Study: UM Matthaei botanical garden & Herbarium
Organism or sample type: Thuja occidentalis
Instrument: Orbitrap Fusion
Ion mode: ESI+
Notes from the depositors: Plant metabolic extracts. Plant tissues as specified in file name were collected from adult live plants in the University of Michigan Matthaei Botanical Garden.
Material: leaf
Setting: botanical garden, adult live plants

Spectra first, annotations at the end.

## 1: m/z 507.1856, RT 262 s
abundant, over 20%	85.029 [C4H5O2+] 219.101 [C13H15O3+] 315.122 [C18H19O5+] 507.182 [C25H31O11+ precursor]
less abundant, 5 to 20%	97.029 [C5H5O2+] 127.039 [C6H7O3+] 137.060 [C8H9O2+] 145.049 [C6H9O4+] 163.075 [C10H11O2+] 177.091 [C11H13O2+] 269.081 [C16H13O4+] 297.112 [C18H17O4+] 323.080 341.091
## 2: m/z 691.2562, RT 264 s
abundant, over 20%	545.200 [C26H34NaO11+] 691.256 [C32H44NaO15+ precursor]
less abundant, 5 to 20%	529.203 [C26H34NaO10+]
low abundance, up to 5%	70.091 71.037 111.106 135.992 569.859 603.398
## 3: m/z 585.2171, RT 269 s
abundant, over 20%	107.049 [C7H7O+] 155.070 [C8H11O3+] 261.112 [C15H17O4+]
low abundance, up to 5%	85.029 423.161
## 4: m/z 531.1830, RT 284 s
abundant, over 20%	351.104 [C15H20NaO8+] 531.183 [C25H32NaO11+ precursor]
low abundance, up to 5%	52.054 302.997 365.122
## 5: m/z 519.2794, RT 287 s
abundant, over 20%	135.117 [C10H15+] 175.148 [C13H19+] 193.158 [C13H21O+] 211.169 [C13H23O2+]
less abundant, 5 to 20%	109.101 [C8H13+] 119.086 [C9H11+] 137.059 [C8H9O2+]
low abundance, up to 5%	85.029 [C4H5O2+] 95.086 133.101 299.061 365.137 373.220 448.150
## 6: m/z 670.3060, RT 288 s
abundant, over 20%	71.050 [C4H7O+] 85.029 [C4H5O2+] 129.055 [C6H9O3+] 137.060 [C8H9O2+] 151.075 [C9H11O2+] 163.075 [C10H11O2+] 177.091 [C11H13O2+] 221.117 [C13H17O3+] 287.127 [C17H19O4+] 313.143 [C19H21O4+] 331.154 [C19H23O5+] 343.154 [C20H23O5+] 367.153 [C22H23O5+]
less abundant, 5 to 20%	423.180
## 7: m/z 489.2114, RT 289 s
abundant, over 20%	71.050 [C4H7O+] 85.029 [C4H5O2+] 129.054 [C6H9O3+] 137.060 [C8H9O2+] 163.075 [C10H11O2+] 175.075 [C11H11O2+] 177.091 [C11H13O2+] 195.101 [C11H15O3+] 311.127 [C19H19O4+] 325.143 [C20H21O4+] 341.138 [C20H21O5+] 343.154 [C20H23O5+] 355.153 [C21H23O5+] 367.154 [C22H23O5+]
## 8: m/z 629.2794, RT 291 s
abundant, over 20%	85.029 [C4H5O2+] 127.039 [C6H7O3+] 187.148 [C14H19+] 241.158 [C17H21O+] 245.117 [C15H17O3+] 269.153 [C18H21O2+] 287.164 [C18H23O3+] 305.174 [C18H25O4+] 467.229 [C24H35O9+]
less abundant, 5 to 20%	145.049 [C6H9O4+] 173.133 [C13H17+] 227.142 [C16H19O+] 232.108 629.276 [C30H45O14+ precursor]
## 9: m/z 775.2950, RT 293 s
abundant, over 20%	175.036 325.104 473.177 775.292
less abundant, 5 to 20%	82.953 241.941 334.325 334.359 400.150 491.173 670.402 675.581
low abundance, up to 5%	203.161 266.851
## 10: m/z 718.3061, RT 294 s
abundant, over 20%	137.060 [C8H9O2+] 195.101 [C11H15O3+] 219.101 [C13H15O3+] 297.112 [C18H17O4+] 311.127 [C19H19O4+] 343.153 [C20H23O5+] 461.196 [C28H29O6+] 479.206 [C28H31O7+] 491.206 [C29H31O7+]
less abundant, 5 to 20%	151.075 [C9H11O2+] 161.059 [C10H9O2+] 285.112 [C17H17O4+] 327.122 [C19H19O5+] 355.154 [C21H23O5+]
## 11: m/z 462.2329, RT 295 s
abundant, over 20%	133.101 [C10H13+]
less abundant, 5 to 20%	73.029 [C3H5O2+] 85.029 [C4H5O2+] 97.029 [C5H5O2+] 105.070 [C8H9+] 115.039 [C5H7O3+] 127.039 [C6H7O3+] 133.049 [C5H9O4+] 145.049 [C6H9O4+] 163.060 [C6H11O5+]
low abundance, up to 5%	129.054 131.085 150.075 [C5H12NO4+] 175.111 [C12H15O+]
## 12: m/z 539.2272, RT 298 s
abundant, over 20%	137.060 [C8H9O2+] 163.075 [C10H11O2+] 181.086 [C10H13O3+] 204.077 [C12H12O3+•] 341.138 [C20H21O5+]
less abundant, 5 to 20%	203.070 [C12H11O3+] 217.085 [C13H13O3+] 323.127 [C20H19O4+] 340.129 [C20H20O5+•] 342.141 353.139 [C21H21O5+] 360.151 509.217 [C29H33O8+ (loss of CH2O)] 521.218 [C30H33O8+ (loss of H2O)]
## 13: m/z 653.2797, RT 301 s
abundant, over 20%	277.082 414.165 468.176 [C25H27FN3O3S+] 498.186 [C26H29FN3O4S+] 605.260 [C33H38FN4O4S+ (loss of CH4O2)] 635.270 [C34H40FN4O5S+ (loss of H2O)] 653.283 [C34H42FN4O6S+ precursor]
less abundant, 5 to 20%	137.059 [C8H9O2+] 151.075 [C9H11O2+] 305.113 406.178 450.166 516.195
low abundance, up to 5%	587.254 [C34H36FN2O6+ (loss of H6N2S)]
## 14: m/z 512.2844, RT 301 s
abundant, over 20%	257.153 [C17H21O2+] 297.184 315.195 [C20H27O3+] 333.205 [C20H29O4+]
less abundant, 5 to 20%	203.106 [C13H15O2+] 229.158 [C16H21O+] 247.168 [C16H23O2+] 255.174 [C18H23O+] 279.173 [C20H23O+]
low abundance, up to 5%	137.059 217.122 239.143 275.163 [C17H23O3+] 287.200 [C19H27O2+]
## 15: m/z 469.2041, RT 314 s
abundant, over 20%	469.203 [C21H34NaO10+ precursor]
less abundant, 5 to 20%	333.078 [C11H18NaO10+] 335.094 [C11H20NaO10+]
low abundance, up to 5%	93.070 [C7H9+] 107.086 135.117 [C10H15+] 337.161 467.188
## 16: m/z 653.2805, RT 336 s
abundant, over 20%	277.082 414.165 498.186 635.271 [C33H38F2N6O3P+ (loss of H2O)]
less abundant, 5 to 20%	334.363 334.398 436.187 452.182 617.257
low abundance, up to 5%	67.934 166.059 318.345 388.180 394.836
## 17: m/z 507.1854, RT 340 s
abundant, over 20%	85.029 [C4H5O2+] 315.122 [C18H19O5+]
less abundant, 5 to 20%	97.029 [C5H5O2+] 127.039 [C6H7O3+] 137.059 [C8H9O2+] 145.049 [C6H9O4+] 163.075 [C10H11O2+] 269.080 [C16H13O4+] 287.127 [C17H19O4+] 297.111 [C18H17O4+] 477.175 [C24H29O10+ (loss of CH2O)]
low abundance, up to 5%	191.070 [C11H11O3+] 269.116 [C17H17O3+] 327.122 [C19H19O5+]
## 18: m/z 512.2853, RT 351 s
abundant, over 20%	187.111 [C13H15O+] 229.158 [C16H21O+] 231.174 [C16H23O+] 255.174 [C18H23O+] 269.190 [C19H25O+] 297.184 315.195 [C20H27O3+]
less abundant, 5 to 20%	85.029 [C4H5O2+] 199.112 [C14H15O+] 239.143 [C17H19O+] 241.158 [C17H21O+] 259.169 [C17H23O2+] 279.174 [C20H23O+] 333.204
## 19: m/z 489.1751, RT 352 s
abundant, over 20%	137.059 [C8H9O2+] 161.059 [C10H9O2+] 297.111 [C18H17O4+]
less abundant, 5 to 20%	85.029 [C4H5O2+] 131.049 [C9H7O+] 147.043 [C9H7O2+] 163.075 [C10H11O2+] 173.060 [C11H9O2+] 277.086 [C18H13O3+] 279.102 [C18H15O3+] 309.113 [C19H17O4+]
low abundance, up to 5%	162.068 265.086 291.103
## 20: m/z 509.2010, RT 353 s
abundant, over 20%	131.049 [C9H7O+] 137.059 [C8H9O2+] 163.075 [C10H11O2+] 175.075 [C11H11O2+] 193.086 [C11H13O3+]
less abundant, 5 to 20%	147.044 [C9H7O2+] 151.075 [C9H11O2+] 162.067 273.111 299.127 [C18H19O4+] 317.138 [C18H21O5+]
low abundance, up to 5%	149.060 [C9H9O2+] 161.059 [C10H9O2+] 311.128
## 21: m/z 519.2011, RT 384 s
abundant, over 20%	137.059 [C8H9O2+] 335.127 [C21H19O4+] 347.126 365.138 [C22H21O5+] 448.150 [C26H24O7+•]
less abundant, 5 to 20%	161.060 [C10H9O2+] 187.075 [C12H11O2+] 299.060 309.114 [C19H17O4+] 321.111 377.136 395.149 [C23H23O6+] 501.191 [C30H29O7+ (loss of H2O)] 519.196 [C30H31O8+ precursor]
## 22: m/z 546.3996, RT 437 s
abundant, over 20%	71.086 [C5H11+] 85.102 [C6H13+] 89.060 121.065 [C8H9O+] 133.086 165.090 [C10H13O2+] 177.112 247.205 [C17H27O+] 291.231 [C19H31O2+] 403.231 529.372 [C29H53O8+ (loss of NH3)]
less abundant, 5 to 20%	57.071 [C4H9+] 209.117 [C12H17O3+] 315.181 [C16H27O6+]

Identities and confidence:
1 (507.1856): Composition C25H31O11+; not identified further. Likely class: 2-arylbenzofuran flavonoids.
2 (691.2562): Composition C32H44NaO15+; not identified further.
3 (585.2171): Ion C27H37O14+, likely [M+H]+ of C27H36O14; structure open.
4 (531.1830): Composition C25H32NaO11+; not identified further.
5 (519.2794): Ion C25H43O11+, likely [M+H]+ of C25H42O11; structure open. Likely class: Fatty Acyls.
6 (670.3060): Ion C32H48NO14+, likely [M+NH4]+ of C32H44O14; structure open.
7 (489.2114): Tentative composition C26H33O9+.
8 (629.2794): Composition C30H45O14+; not identified further. Likely class: Organooxygen compounds.
9 (775.2950): Not annotated.
10 (718.3061): Ion C36H48NO14+, likely [M+NH4]+ of C36H44O14; structure open.
11 (462.2329): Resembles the [M+NH4]+ spectrum of 2-(4-Methoxyphenyl)ethyl 6-O-alpha-L-arabinopyranosyl-beta-D-glucopyranoside (COc1ccc(CCOC2OC(COC3OCC(O)C(O)C3O)C(O)C(O)C2O)cc1, m/z 464.2126); the precursor differs by +CH2 -O. (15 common, 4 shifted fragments) So [M+NH4]+ of C21H32O10. The formula is firmer than the structure.
12 (539.2272): Composition C30H35O9+; not identified further.
13 (653.2797): Formula only (level 4): C34H41FN4O6S, [M+H]+.
14 (512.2844): Ion C26H42NO9+, likely [M+NH4]+ of C26H38O9; structure open.
15 (469.2041): Ion C21H34NaO10+, likely [M+Na]+ of C21H34O10; structure open.
Candidates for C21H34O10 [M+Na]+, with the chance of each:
- 0.10 CC1(C)C2CC=C(COC3OC(COC4OC(CO)C(O)C4O)C(O)C(O)C3O)C1C2
- 0.07 CC1(C)C2CC=C(COC3OC(COC4OCC(O)C(O)C4O)C(O)C(O)C3O)C1C2
- 0.83 none of these
16 (653.2805): C33H40F2N6O4P+ fits the precursor and fragments; [M+H]+ of C33H39F2N6O4P. Structure not assigned.
17 (507.1854): Composition C25H31O11+; not identified further.
18 (512.2853): Ion C26H42NO9+, likely [M+NH4]+ of C26H38O9; structure open.
19 (489.1751): Composition C25H29O10+; not identified further.
20 (509.2010): Composition C25H33O11+; not identified further.
21 (519.2011): Composition C30H31O8+; not identified further.
22 (546.3996): Composition C29H56NO8+; not identified further.
